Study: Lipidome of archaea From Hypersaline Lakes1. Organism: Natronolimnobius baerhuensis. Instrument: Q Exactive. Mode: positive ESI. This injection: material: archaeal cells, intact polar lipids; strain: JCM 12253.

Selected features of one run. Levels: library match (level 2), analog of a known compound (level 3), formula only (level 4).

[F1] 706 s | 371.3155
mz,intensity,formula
57.071,153,C4H9+ from *CCCC
71.086,170,C5H11+
101.060,211,C5H9O2+
111.044,278,C6H7O2+
129.055,999,C6H9O3+
147.065,738,C6H11O4+
241.180,44,C14H25O3+ from *C(=O)CCCCC(=O)OCC(CC)CCCC
311.313,65,
Which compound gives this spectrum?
Di(2-ethylhexyl) adipate, C22H42O4, [M+H]+, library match (level 2). SMILES C(CC)CC(CC)COC(=O)CCCCC(=O)OCC(CC)CCCC A positional isomer or stereoisomer could give the same spectrum. Belongs to Lipids and lipid-like molecules > Fatty Acyls.

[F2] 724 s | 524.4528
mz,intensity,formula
57.071,157,C4H9+
71.086,270,C5H11+
85.102,183,C6H13+
89.060,999,
95.086,47,C7H11+
97.102,88,C7H13+
119.085,54,C9H11+
133.086,607,
177.112,221,
221.138,67,
283.173,232,
313.309,78,
463.406,43,
507.426,952,
507.501,48,
524.460,243,C28H62NO7+ (precursor)
What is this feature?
Likely formula C28H58O7 ([M+NH4]+, ion C28H62NO7+). Likely class: Organooxygen compounds. Confidence 0.98.
Candidates for C28H58O7 [M+NH4]+, with the chance of each: CCCCCCCCCCCCCCCCOCCOCCOCCOCCOCCOCCO: 0.49; none of these: 0.51

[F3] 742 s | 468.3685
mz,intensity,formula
57.071,138,C4H9+
69.071,206,C5H9+
71.086,139,C5H11+
81.071,758,C6H9+
83.086,171,C6H11+
95.086,816,C7H11+
97.102,146,C7H13+
107.086,238,C8H11+
109.102,587,C8H13+
117.055,999,C5H9O3+
121.101,779,C9H13+
123.117,370,C9H15+
135.117,215,C10H15+
149.133,721,C11H17+
163.148,526,C12H19+
165.164,109,C12H21+
219.211,154,C16H27+
275.273,530,
318.792,193,
336.803,220,
408.788,152,
426.798,362,
Best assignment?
Likely formula C27H46O5 ([M+NH4]+, ion C27H50NO5+). Likely class: Prenol lipids. Confidence 0.99.

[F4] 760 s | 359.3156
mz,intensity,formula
55.055,42,C4H7+
57.071,380,C4H9+
67.055,53,C5H7+
69.071,48,C5H9+
71.086,382,C5H11+
81.070,177,C6H9+
83.086,175,C6H11+
85.102,224,C6H13+
95.086,310,C7H11+
97.102,208,C7H13+
99.117,41,C7H15+
109.102,187,C8H13+
111.117,109,C8H15+
123.117,144,C9H15+
137.133,86,C10H17+
249.257,50,
267.268,368,
285.279,85,
341.305,999,
Identity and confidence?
C21H42O4, seen as [M+H]+: MG 18:0. Class: monoacylglycerol.

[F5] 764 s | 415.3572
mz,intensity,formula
81.071,284,C6H9+
95.086,310,C7H11+
99.044,157,C5H7O2+
107.086,131,C8H11+
109.102,272,C8H13+
121.101,156,C9H13+
123.117,194,C9H15+
133.101,103,C10H13+
135.117,196,C10H15+
137.132,164,C10H17+
141.091,179,C8H13O2+
147.117,75,C11H15+
149.133,294,C11H17+
161.132,141,C12H17+
163.148,176,C12H19+
175.148,105,
177.164,100,C13H21+
191.180,97,C14H23+
205.195,90,C15H25+
287.274,147,C21H35+
397.346,224,
415.357,999,C28H47O2+ (precursor)
What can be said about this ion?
The ion is C28H47O2+. Confidence 1.00.

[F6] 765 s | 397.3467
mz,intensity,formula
69.071,78,C5H9+
81.071,282,C6H9+
93.070,102,C7H9+
95.086,213,C7H11+
107.086,102,C8H11+
109.102,207,C8H13+
121.101,127,C9H13+
123.117,133,C9H15+
133.101,124,C10H13+
135.117,127,C10H15+
147.117,92,C11H15+
149.133,99,C11H17+
151.112,79,C10H15O+
159.117,87,C12H15+
161.132,115,C12H17+
163.148,87,C12H19+
175.148,90,C13H19+
201.164,71,C15H21+
203.180,76,C15H23+
339.305,124,C25H39+ loss of C3H6O
379.336,224,C28H43+ loss of H2O
397.347,999,C28H45O+ (precursor)
What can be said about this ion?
The ion is C28H45O+. Likely class: Steroids and steroid derivatives. Confidence 1.00. Possibly an in-source product of F5.

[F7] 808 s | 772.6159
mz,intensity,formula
57.071,200,C4H9+
69.071,84,C5H9+
71.086,205,C5H11+
73.066,83,C4H9O+
83.086,76,C6H11+
85.102,183,C6H13+
87.045,83,C4H7O2+
89.060,999,C4H9O2+
95.086,80,C7H11+
97.102,82,C7H13+
117.091,82,C6H13O2+
121.101,82,C9H13+
133.086,582,C6H13O3+
137.132,110,C10H17+
177.112,243,C8H17O4+
177.164,126,C13H21+
195.174,240,C13H23O+
213.185,101,C13H25O2+
221.138,65,
341.342,78,C22H45O2+
755.586,224,
772.613,816,C40H86NO12+ (precursor)
What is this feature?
Likely formula C40H82O12 ([M+NH4]+, ion C40H86NO12+). Likely class: Organooxygen compounds. Confidence 0.92.
Candidates for C40H82O12 [M+NH4]+, with the chance of each: CCCCCCCCCCCCCCCCCCOCCOCCOCCOCCOCCOCCOCCOCCOCCOCCOCCO: 0.51; none of these: 0.49

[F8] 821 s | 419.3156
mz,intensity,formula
57.071,424,C4H9+
71.086,999,C5H11+
85.102,643,C6H13+
127.148,183,C9H19+
149.023,758,C8H5O3+
275.164,47,
Identity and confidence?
Putatively Bis(3,5,5-trimethylhexyl) phthalate (C26H42O4, [M+H]+): CC(CCOC(=O)c1ccccc1C(=O)OCCC(C)CC(C)(C)C)CC(C)(C)C Stereochemistry is not determined.

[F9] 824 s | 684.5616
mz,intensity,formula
57.071,209,C4H9+
69.071,88,C5H9+
71.086,231,C5H11+
73.066,107,C4H9O+
85.102,182,C6H13+
89.060,999,
93.070,81,C7H9+
95.086,118,C7H11+
97.102,82,C7H13+
107.086,104,C8H11+
117.091,86,C6H13O2+
119.086,143,C9H11+
133.086,710,
145.101,90,C11H13+
147.117,80,C11H15+
159.117,80,C12H15+
177.112,256,
221.136,90,
341.342,93,C22H45O2+
415.253,79,
667.535,390,
684.561,812,C36H78NO10+ (precursor)
Annotation?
Likely formula C36H74O10 ([M+NH4]+, ion C36H78NO10+). Likely class: Organooxygen compounds. Confidence 0.97.
Candidates for C36H74O10 [M+NH4]+, with the chance of each: CCCCCCCCCCCCCCCCCCOCCOCCOCCOCCOCCOCCOCCOCCOCCO: 0.44; none of these: 0.56

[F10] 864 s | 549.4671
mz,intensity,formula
95.086,189,C7H11+
99.044,84,C5H7O2+
107.049,90,C7H7O+
107.086,97,C8H11+
109.101,212,C8H13+
119.086,82,C9H11+
121.101,138,C9H13+
133.101,163,C10H13+
135.116,115,
147.117,143,C11H15+
149.059,189,
149.132,141,C11H17+
151.112,85,C10H15O+
161.132,98,
167.070,148,
173.132,140,
175.148,144,C13H19+
187.148,89,C14H19+
215.179,98,
443.443,84,
531.454,110,
549.470,999,C38H61O2+ (precursor)
What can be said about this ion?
The ion is C38H61O2+. Confidence 0.90.

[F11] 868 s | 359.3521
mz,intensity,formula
57.071,318,C4H9+
69.071,42,C5H9+
71.086,329,C5H11+
81.071,58,C6H9+
83.086,72,C6H11+
85.102,222,C6H13+
89.060,681,
95.086,104,C7H11+
97.102,83,C7H13+
107.071,999,C4H11O3+
109.102,46,C8H13+
123.117,43,C9H15+
267.268,90,
341.305,308,
359.350,46,C22H47O3+ (precursor)
Best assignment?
Likely formula C22H46O3 ([M+H]+, ion C22H47O3+). Likely class: Organooxygen compounds. Confidence 0.96.
Candidates for C22H46O3 [M+H]+, with the chance of each: 2-(2-octadecoxyethoxy)ethanol, CCCCCCCCCCCCCCCCCCOCCOCCO: 0.30; CCCCCCCCCCCCCCOCCOCCOCCCC (in silico): 0.06; none of these: 0.64

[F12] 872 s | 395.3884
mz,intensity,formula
57.071,999,C4H9+
69.071,323,C5H9+
71.086,928,C5H11+
81.071,283,C6H9+
83.086,397,C6H11+
85.102,614,C6H13+
95.086,346,C7H11+
97.065,225,C6H9O+
97.102,506,C7H13+
99.117,167,C7H15+
109.102,164,C8H13+
111.117,193,C8H15+
121.102,230,C9H13+
125.096,180,C8H13O+
135.117,281,C10H15+
139.112,250,C9H15O+
149.133,272,C11H17+
163.148,308,C12H19+
167.143,248,C11H19O+
181.158,162,
359.367,332,
377.377,538,
Annotation?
The ion is C26H51O2+. Likely class: Fatty Acyls. Confidence 0.99.

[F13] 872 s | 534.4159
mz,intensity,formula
69.071,347,C5H9+
81.071,999,C6H9+
83.086,237,C6H11+
95.086,910,C7H11+
107.086,455,C8H11+
109.102,927,C8H13+
117.055,589,C5H9O3+
121.101,619,C9H13+
123.117,595,C9H15+
135.117,486,C10H15+
137.133,310,C10H17+
147.117,256,C11H15+
149.132,617,C11H17+
161.132,317,C12H17+
163.148,339,C12H19+
175.148,234,C13H19+
177.164,283,C13H21+
189.164,239,C14H21+
191.179,223,C14H23+
203.180,300,C15H23+
217.195,277,C16H25+
341.320,337,
What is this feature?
Likely formula C32H52O5 ([M+NH4]+, ion C32H56NO5+). Likely class: Prenol lipids. Confidence 0.99.
Candidates for C32H52O5 [M+NH4]+, with the chance of each: CC(=O)OCC(COCC=C(C)CCC=C(C)CCC=C(C)CCC=C(C)CCC=C(C)C)OC(C)=O (in silico): 0.18; none of these: 0.82

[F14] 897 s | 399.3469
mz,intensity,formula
55.055,77,C4H7+
57.071,108,C4H9+
62.061,388,
71.086,119,C5H11+
81.070,46,C6H9+
83.050,56,C5H7O+
85.102,93,C6H13+
101.060,416,C5H9O2+
111.044,613,C6H7O2+
129.055,999,C6H9O3+
147.065,354,C6H11O4+
339.345,84,
381.338,87,C24H45O3+ loss of H2O
Identity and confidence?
Likely formula C24H46O4 ([M+H]+, ion C24H47O4+). Likely class: Fatty Acyls. Confidence 0.99.
Candidates for C24H46O4 [M+H]+, with the chance of each: 6-octadecoxy-6-oxohexanoic acid, CCCCCCCCCCCCCCCCCCOC(=O)CCCCC(=O)O: 0.29; 6-(16-methylheptadecoxy)-6-oxohexanoic acid, CC(C)CCCCCCCCCCCCCCCOC(=O)CCCCC(=O)O: 0.21; bis(2-ethylheptyl) hexanedioate, CCCCCC(CC)COC(=O)CCCCC(=O)OCC(CC)CCCCC (in silico): 0.03; none of these: 0.47

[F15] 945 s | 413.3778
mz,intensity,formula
57.071,47,C4H9+
70.991,48,
81.070,118,C6H9+
95.086,107,C7H11+
97.102,53,C7H13+
105.070,71,C8H9+
110.878,47,
110.909,71,
110.963,67,
111.044,86,
123.117,62,C9H15+
131.959,65,
159.117,110,C12H15+
159.827,60,
163.148,52,
177.128,64,C12H17O+
249.718,61,
255.211,73,C19H27+
395.367,712,C29H47+ loss of H2O
405.141,53,
413.379,999,C29H49O+ (precursor)
Annotation?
The ion is C29H49O+. Confidence 0.98.
Candidates for C29H48O [M+H]+, with the chance of each: 4alpha-Methylfecosterol, C=C(CCC(C)C1CCC2C3=C(CCC21C)C1(C)CCC(O)C(C)C1CC3)C(C)C: 0.06; 4,4-dimethyl-8,14-cholestadien-3beta-ol, CC(C)CCCC(C)C1CC=C2C3=C(CCC21C)C1(C)CCC(O)C(C)(C)C1CC3: 0.05; C=CCC(C)CCCC(C)C1CCC2C3=C(CCC21C)C1(C)CCC(O)CC1CC3: 0.05; none of these: 0.84

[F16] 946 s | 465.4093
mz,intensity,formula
81.070,213,C6H9+
93.070,103,C7H9+
95.086,269,C7H11+
107.086,120,C8H11+
109.101,215,C8H13+
119.085,93,C9H11+
121.102,239,C9H13+
123.117,149,C9H15+
133.101,93,C10H13+
135.117,128,C10H15+
137.132,136,C10H17+
147.117,91,C11H15+
149.133,182,C11H17+
151.112,125,C10H15O+
161.133,133,C12H17+
163.148,168,C12H19+
175.149,97,C13H19+
187.148,100,C14H19+
191.180,117,C14H23+
201.164,100,C15H21+
447.399,164,C33H51+ loss of H2O
465.410,999,C33H53O+ (precursor)
Identity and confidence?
The ion is C33H53O+. This ion alone may not settle the call. Confidence 0.96.

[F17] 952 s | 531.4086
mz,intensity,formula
57.071,212,
69.071,64,
71.086,250,C5H11+
73.029,128,C3H5O2+
85.102,134,C6H13+
97.102,84,C7H13+
99.117,63,C7H15+
105.001,999,C3H5O2S+
110.853,59,
111.117,99,C8H15+
123.011,164,C3H7O3S+
131.934,58,
149.060,78,
230.156,60,
249.296,61,
273.187,79,
291.199,124,
345.210,142,C18H33O4S+
442.972,60,
443.657,85,
514.492,61,
531.404,298,C30H59O5S+ (precursor)
Annotation?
Level 3: C30H58O5S | [M+H]+ | CCCCCCCCCCCCOC(=O)CCSCCC(=O)OCCCCCCC(O)CCCCC or isomer Branching and double-bond position are not determined by this spectrum. Compound class: Carboxylic acids and derivatives.

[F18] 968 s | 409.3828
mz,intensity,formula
69.071,97,C5H9+
81.071,162,C6H9+
83.086,63,C6H11+
95.086,133,C7H11+
107.086,54,C8H11+
109.102,156,C8H13+
121.101,86,C9H13+
123.117,115,C9H15+
135.117,88,C10H15+
137.132,105,C10H17+
147.117,71,C11H15+
149.133,121,C11H17+
163.148,80,C12H19+
175.149,64,C13H19+
177.164,81,C13H21+
203.180,85,C15H23+
215.180,55,C16H23+
217.195,58,
257.227,57,C19H29+
259.242,61,
285.258,51,C21H33+
409.383,999,C30H49+ (precursor)
What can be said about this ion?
The ion is C30H49+. Confidence 1.00.

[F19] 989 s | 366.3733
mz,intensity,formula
57.071,88,C4H9+
69.071,79,C5H9+
71.086,85,C5H11+
81.071,67,C6H9+
83.086,85,C6H11+
85.102,53,C6H13+
95.086,73,C7H11+
97.102,122,C7H13+
100.076,40,C5H10NO+
109.102,55,C8H13+
111.117,60,C8H15+
114.092,48,C6H12NO+
121.102,36,C9H13+
125.133,55,C9H17+
135.117,80,C10H15+
142.122,38,C8H16NO+
149.133,72,C11H17+
163.147,39,
226.217,42,C14H28NO+
331.335,90,
349.347,226,C24H45O+ loss of NH3
366.373,999,C24H48NO+ (precursor)
What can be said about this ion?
Likely formula C24H47NO ([M+H]+, ion C24H48NO+). Confidence 0.93.

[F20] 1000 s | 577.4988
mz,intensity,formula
69.071,353,C5H9+
81.071,722,C6H9+
93.071,202,C7H9+
95.086,616,C7H11+
107.086,342,C8H11+
109.102,787,C8H13+
119.086,209,C9H11+
121.101,396,C9H13+
123.117,431,C9H15+
133.101,244,C10H13+
135.117,520,C10H15+
137.133,246,C10H17+
147.117,202,C11H15+
149.133,521,C11H17+
161.132,317,C12H17+
163.148,205,C12H19+
177.164,230,C13H21+
203.180,257,C15H23+
217.195,293,C16H25+
285.258,236,
559.488,481,C40H63O+ loss of H2O
577.498,999,C40H65O2+ (precursor)
Annotation?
Best ion formula, uncertain: C40H65O2+. Confidence 0.74.

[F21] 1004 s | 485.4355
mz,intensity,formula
81.071,268,C6H9+
83.086,196,C6H11+
95.086,363,C7H11+
99.045,234,C5H7O2+
109.102,280,C8H13+
121.101,190,C9H13+
123.117,121,C9H15+
133.101,166,C10H13+
135.117,215,C10H15+
141.091,276,C8H13O2+
149.133,256,C11H17+
151.112,132,C10H15O+
163.148,171,C12H19+
175.148,139,C13H19+
336.803,203,
357.351,139,
363.790,195,
381.800,357,
426.799,297,
467.426,258,C33H55O+ loss of H2O
471.797,264,
485.435,999,C33H57O2+ (precursor)
Best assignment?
The ion is C33H57O2+. Confidence 0.98.

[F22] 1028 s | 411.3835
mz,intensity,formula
57.071,285,C4H9+
67.055,483,C5H7+
69.071,241,C5H9+
71.086,276,C5H11+
81.071,358,C6H9+
83.086,211,C6H11+
85.065,203,C5H9O+
95.050,207,C6H7O+
95.086,443,C7H11+
97.102,139,C7H13+
109.101,373,C8H13+
113.060,999,C6H9O2+
123.117,180,C9H15+
131.070,350,C6H11O3+
137.133,136,C10H17+
149.133,251,C11H17+
161.133,219,C12H17+
163.148,170,C12H19+
191.180,141,C14H23+
203.180,218,C15H23+
217.195,205,C16H25+
229.196,178,
What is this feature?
The ion is C26H51O3+. Confidence 0.91.

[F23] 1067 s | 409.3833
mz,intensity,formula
69.071,118,C5H9+
81.070,160,C6H9+
95.086,129,C7H11+
109.101,253,C8H13+
117.863,56,
121.102,75,C9H13+
123.117,164,C9H15+
131.908,65,
137.133,91,C10H17+
149.132,123,C11H17+
163.147,59,
177.164,68,C13H21+
189.164,70,C14H21+
191.179,58,
197.203,61,
205.196,55,C15H25+
231.211,134,C17H27+
270.123,59,
285.258,84,
325.287,57,
326.080,56,
409.384,999,C30H49+ (precursor)
Best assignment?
The ion is C30H49+. Confidence 0.99.

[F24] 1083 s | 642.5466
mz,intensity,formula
69.071,324,C5H9+
81.071,999,C6H9+
93.070,325,C7H9+
95.086,775,C7H11+
107.086,432,C8H11+
109.101,582,C8H13+
119.086,140,C9H11+
121.101,476,C9H13+
123.117,374,C9H15+
133.101,365,C10H13+
135.117,276,C10H15+
137.132,299,C10H17+
147.117,225,C11H15+
149.133,474,C11H17+
151.112,139,C10H15O+
161.133,257,C12H17+
163.148,232,C12H19+
173.132,106,C13H17+
175.148,102,C13H19+
177.164,143,C13H21+
187.148,137,C14H19+
203.180,118,C15H23+
Annotation?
Likely formula C41H68O4 ([M+NH4]+, ion C41H72NO4+). Likely class: Prenol lipids. Confidence 0.98.

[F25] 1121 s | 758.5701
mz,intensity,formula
95.048,58,
110.876,57,
110.908,52,
120.840,50,
131.851,77,
147.117,57,C11H15+
157.956,51,
184.073,999,C5H15NO4P+
197.214,55,
208.906,61,
258.970,67,
282.327,61,
302.291,53,
325.675,68,
325.836,65,
443.271,75,
443.527,61,
507.771,65,
537.548,61,
639.076,62,
712.903,79,
758.572,334,C42H81NO8P+ (precursor)
What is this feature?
Lipid: PC 34:2 (C42H80NO8P, [M+H]+). Sum composition; the individual chains are not resolved.
